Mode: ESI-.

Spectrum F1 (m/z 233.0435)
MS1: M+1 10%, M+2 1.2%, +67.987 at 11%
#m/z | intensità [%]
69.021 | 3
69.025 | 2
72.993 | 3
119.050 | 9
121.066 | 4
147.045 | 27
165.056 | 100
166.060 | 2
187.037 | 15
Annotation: The ion is C10H10NaO5-. This ion alone may not settle the call. (p = 0.98). Elutes at 7.0 min. Collision energy 30.

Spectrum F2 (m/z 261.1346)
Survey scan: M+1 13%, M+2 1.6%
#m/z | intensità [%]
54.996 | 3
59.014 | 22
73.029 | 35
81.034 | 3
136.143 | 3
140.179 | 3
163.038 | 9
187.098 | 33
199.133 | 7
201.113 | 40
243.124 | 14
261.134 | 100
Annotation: Fragments: 201.113 C10H17O4-, 73.029 C3H5O2-. The ion is C12H21O6-. (p = 1.00). Elutes at 6.5 min. Collision energy 30.

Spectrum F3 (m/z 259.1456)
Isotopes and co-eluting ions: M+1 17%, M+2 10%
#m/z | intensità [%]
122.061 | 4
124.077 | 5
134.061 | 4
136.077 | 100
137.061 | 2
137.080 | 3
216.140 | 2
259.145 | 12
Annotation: Main product ions: 136.077 C8H10NO-, 124.077 C7H10NO-, 122.061 C7H8NO-. The ion is C15H19N2O2-. (p = 0.98). Elutes at 6.9 min. Collision energy 30.

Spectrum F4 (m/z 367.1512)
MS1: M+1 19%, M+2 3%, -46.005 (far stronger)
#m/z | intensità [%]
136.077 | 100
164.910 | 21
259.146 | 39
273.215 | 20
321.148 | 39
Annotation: The ion is C17H23N2O7-. This ion alone may not settle the call. (p = 0.92). Elutes at 6.9 min. Collision energy 30.

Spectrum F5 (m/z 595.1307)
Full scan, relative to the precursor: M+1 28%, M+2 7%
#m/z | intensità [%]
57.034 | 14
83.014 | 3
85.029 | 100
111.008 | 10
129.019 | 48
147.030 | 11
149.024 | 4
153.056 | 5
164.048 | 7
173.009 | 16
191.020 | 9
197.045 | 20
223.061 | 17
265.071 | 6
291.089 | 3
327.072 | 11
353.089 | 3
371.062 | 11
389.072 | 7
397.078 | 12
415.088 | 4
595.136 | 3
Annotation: Peaks explained: 223.061 C11H11O5-, 197.045 C9H9O5-, 129.019 C5H5O4-, 85.029 C4H5O2-. Ion C26H27O16-, likely [M-H]- of C26H28O16; structure open. Class: Organooxygen compounds. (p = 1.00). Elutes at 6.8 min. Collision energy 30.
Candidates for C26H28O16 [M-H]-, with the chance of each: 0.12 COc1cc(C=CC(=O)OC(C(=O)O)C(O)C(O)C(OC(=O)c2cc(OC)c(O)c(OC)c2)C(=O)O)cc(OC)c1O (in silico) | 0.88 other

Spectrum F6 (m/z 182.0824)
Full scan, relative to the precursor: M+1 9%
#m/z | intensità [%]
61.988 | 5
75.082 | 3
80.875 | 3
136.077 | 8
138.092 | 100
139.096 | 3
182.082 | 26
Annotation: Main product ions: 138.092 C8H12NO-, 136.077 C8H10NO-. The ion is C9H12NO3-. (p = 1.00). Elutes at 6.4 min. Collision energy 30.

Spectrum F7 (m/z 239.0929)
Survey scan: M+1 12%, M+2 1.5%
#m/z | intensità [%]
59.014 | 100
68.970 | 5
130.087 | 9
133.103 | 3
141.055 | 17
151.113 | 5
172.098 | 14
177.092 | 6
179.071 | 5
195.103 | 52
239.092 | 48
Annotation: Fragments: 195.103 C11H15O3-, 59.014 C2H3O2-. Ion C12H15O5-, likely [M-H]- of C12H16O5; structure open. (p = 0.98). Elutes at 6.5 min. Collision energy 30.
Candidates for C12H16O5 [M-H]-, with the chance of each: 0.12 O=C(O)CC=CCC1C(=O)CCC1CC(=O)O (in silico) | 0.07 2-carboxyethyl-5-furanpentanoic acid, O=C(O)CCCCc1ccc(CCC(=O)O)o1 | 0.07 O=C(O)CC1CCC2OC3CC2(CCC3=O)O1 | 0.05 O=C(O)CC1CCC2OC3CC2(CC2OC23)O1 | 0.03 3-methyl-5-carboxypropyl-2-furanpropanoic acid, Cc1cc(CCCC(=O)O)oc1CCC(=O)O | 0.66 other

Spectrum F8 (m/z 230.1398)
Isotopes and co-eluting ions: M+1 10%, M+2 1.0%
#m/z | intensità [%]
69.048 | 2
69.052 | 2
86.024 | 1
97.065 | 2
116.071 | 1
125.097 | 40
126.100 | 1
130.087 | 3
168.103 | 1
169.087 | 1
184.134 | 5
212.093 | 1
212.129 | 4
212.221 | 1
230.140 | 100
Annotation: Fragment formulas: 212.129 C11H18NO3-, 184.134 C10H18NO2-, 125.097 C8H13O-. The ion is C11H20NO4-. (p = 1.00). Elutes at 6.4 min. Collision energy 30.

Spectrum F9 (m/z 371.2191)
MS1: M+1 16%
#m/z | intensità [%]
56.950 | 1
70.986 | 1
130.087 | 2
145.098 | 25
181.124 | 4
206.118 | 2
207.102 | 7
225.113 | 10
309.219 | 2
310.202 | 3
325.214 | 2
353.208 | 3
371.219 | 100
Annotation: Fragment formulas: 225.113 C12H17O4-, 207.102 C12H15O3-, 145.098 C6H13N2O2-. The ion is C18H31N2O6-. Class: Carboxylic acids and derivatives. (p = 0.98). Elutes at 6.8 min. Collision energy 30.

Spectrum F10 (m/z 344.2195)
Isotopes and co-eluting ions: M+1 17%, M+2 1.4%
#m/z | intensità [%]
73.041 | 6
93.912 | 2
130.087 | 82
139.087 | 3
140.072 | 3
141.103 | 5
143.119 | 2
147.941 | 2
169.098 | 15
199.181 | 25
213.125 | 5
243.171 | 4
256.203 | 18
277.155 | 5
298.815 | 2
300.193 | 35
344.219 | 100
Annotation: Fragments: 300.193 C14H26N3O4-, 199.181 C11H23N2O-, 130.087 C6H12NO2-. Ion C16H30N3O5-, likely [M-H]- of C16H31N3O5; structure open. Class: Polypeptides. (p = 1.00). Elutes at 6.7 min. Collision energy 30.
Candidates for C16H31N3O5 [M-H]-, with the chance of each: 0.05 Thr-Leu-Leu, CC(C)CC(NC(=O)C(CC(C)C)NC(=O)C(N)C(C)O)C(=O)O | 0.05 Thr-Leu-Ile, CCC(C)C(NC(=O)C(CC(C)C)NC(=O)C(N)C(C)O)C(=O)O | 0.04 Thr-Ile-Leu, CCC(C)C(NC(=O)C(N)C(C)O)C(=O)NC(CC(C)C)C(=O)O | 0.86 other

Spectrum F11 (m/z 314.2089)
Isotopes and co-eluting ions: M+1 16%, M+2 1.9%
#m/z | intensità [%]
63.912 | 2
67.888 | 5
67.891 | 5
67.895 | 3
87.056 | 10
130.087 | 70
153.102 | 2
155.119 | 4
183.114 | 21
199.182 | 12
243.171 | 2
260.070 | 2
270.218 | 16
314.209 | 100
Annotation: Fragments: 270.218 C14H28N3O2-, 199.182 C11H23N2O-, 183.114 C9H15N2O2-, 155.119 C8H15N2O-, 130.087 C6H12NO2-, 87.056 C3H7N2O-. The ion is C15H28N3O4-. (p = 1.00). Elutes at 6.7 min. Collision energy 30.

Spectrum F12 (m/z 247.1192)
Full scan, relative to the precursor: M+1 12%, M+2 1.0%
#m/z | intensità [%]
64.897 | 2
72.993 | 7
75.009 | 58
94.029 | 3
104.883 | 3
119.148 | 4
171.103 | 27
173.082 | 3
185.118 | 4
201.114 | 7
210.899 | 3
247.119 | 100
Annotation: Assigned ions: 171.103 C9H15O3-, 75.009 C2H3O3-. The ion is C11H19O6-. Class: Hydroxy acids and derivatives. (p = 1.00). Elutes at 6.6 min. Collision energy 30.

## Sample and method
MS platform: Thermo Scientific Q Exactive Plus
Accession: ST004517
